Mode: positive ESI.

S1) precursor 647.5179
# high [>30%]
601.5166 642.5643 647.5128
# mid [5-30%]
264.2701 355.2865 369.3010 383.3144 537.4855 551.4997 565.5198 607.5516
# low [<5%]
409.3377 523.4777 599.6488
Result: Ion formula probably C38H72NaO6+. Eluted at 8.6 min.
Peak assignments: 355.2865 C21H39O4+ | 369.3010 C22H41O4+ | 551.4997 C33H68NaO4+ | 601.5166 C37H70NaO4+

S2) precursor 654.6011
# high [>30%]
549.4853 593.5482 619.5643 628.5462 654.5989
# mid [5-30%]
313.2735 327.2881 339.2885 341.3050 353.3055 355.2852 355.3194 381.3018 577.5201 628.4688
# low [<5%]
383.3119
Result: Fragments are those of a diacylglycerol. Mass fits DG 37:1, C40H76O5, as [M+NH4]+. Eluted at 8.6 min.
Peak assignments: 313.2735 C19H37O3+ | 327.2881 C20H39O3+ | 339.2885 C21H39O3+ | 341.3050 C21H41O3+ | 353.3055 C22H41O3+ | 355.2852 C21H39O4+ | 355.3194 C22H43O3+ | 577.5201 C37H69O4+ | 593.5482 C38H73O4+ | 619.5643 C40H75O4+ | 654.5989 C40H80NO5+ (precursor)

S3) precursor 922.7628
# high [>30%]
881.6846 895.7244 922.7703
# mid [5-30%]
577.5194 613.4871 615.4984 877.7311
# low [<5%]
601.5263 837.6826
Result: No confident match or formula. Eluted at 8.6 min.

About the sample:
Source: Rattus norvegicus
Preparation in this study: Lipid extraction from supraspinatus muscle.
Setting: right shoulder
Health: rotator cuff tear
Material: supraspinatus muscle
Time: 60 days after surgery
Dataset: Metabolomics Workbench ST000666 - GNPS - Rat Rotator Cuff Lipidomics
